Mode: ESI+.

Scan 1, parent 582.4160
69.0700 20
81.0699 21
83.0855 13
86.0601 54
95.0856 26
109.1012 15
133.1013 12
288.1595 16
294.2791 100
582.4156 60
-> Tentative composition C36H56NO5+. It comes off at 9.1 min.
Peak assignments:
582.4156 C36H56NO5+ (precursor)
294.2791 C19H36NO+
288.1595 C17H22NO3+
133.1013 C10H13+
109.1012 C8H13+
95.0856 C7H11+
86.0601 C4H8NO+
83.0855 C6H11+
81.0699 C6H9+
69.0700 C5H9+

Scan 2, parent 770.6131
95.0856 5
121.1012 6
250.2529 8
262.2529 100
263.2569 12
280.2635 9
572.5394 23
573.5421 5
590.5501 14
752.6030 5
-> Lipid HexCer 38:2;O3 (C44H83NO9, [M+H]+); chains and positions are not fixed. It comes off at 10.6 min.
Peak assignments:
752.6030 C44H82NO8+ (H2O lost)
590.5501 C38H72NO3+
572.5394 C38H70NO2+
280.2635 C18H34NO+
262.2529 C18H32N+
250.2529 C17H32N+
121.1012 C9H13+
95.0856 C7H11+

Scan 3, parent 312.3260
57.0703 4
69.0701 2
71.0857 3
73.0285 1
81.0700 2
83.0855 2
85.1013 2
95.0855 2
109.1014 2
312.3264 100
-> Ion formula C20H42NO+; adduct and structure open. It comes off at 9.4 min.
Peak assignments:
312.3264 C20H42NO+ (precursor)
109.1014 C8H13+
95.0855 C7H11+
85.1013 C6H13+
83.0855 C6H11+
81.0700 C6H9+
71.0857 C5H11+
69.0701 C5H9+
57.0703 C4H9+

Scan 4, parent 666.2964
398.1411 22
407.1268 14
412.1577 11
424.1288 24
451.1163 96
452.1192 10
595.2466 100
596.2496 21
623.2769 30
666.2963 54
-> Best formula C32H37F2N9O5 as [M+H]+; not identified further. It comes off at 8.6 min.
Peak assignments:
666.2963 C32H38F2N9O5+ (precursor)
595.2466 C30H33F2N6O5+ (C2H5N3 lost)
451.1163 C21H16FN6O5+

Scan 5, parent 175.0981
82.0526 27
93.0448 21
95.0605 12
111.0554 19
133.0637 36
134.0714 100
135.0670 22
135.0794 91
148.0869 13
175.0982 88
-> Ion formula C9H11N4+; adduct and structure open. It comes off at 10.9 min.
Peak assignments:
175.0982 C9H11N4+ (precursor)
148.0869 C8H10N3+ (HCN lost)
135.0794 C7H9N3+•
135.0670 C6H7N4+ (C3H4 lost)
134.0714 C7H8N3+ (C2H3N lost)
133.0637 C7H7N3+•
95.0605 C5H7N2+ (C4H4N2 lost)
93.0448 C5H5N2+ (C4H6N2 lost)

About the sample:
Instrument: Q Exactive
Study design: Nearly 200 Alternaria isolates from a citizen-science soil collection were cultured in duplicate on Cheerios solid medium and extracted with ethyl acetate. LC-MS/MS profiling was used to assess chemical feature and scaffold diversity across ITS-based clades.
Run type: pooled QC
Method: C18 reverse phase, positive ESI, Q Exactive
Study: Chemical and Genetic Fungal Diversity
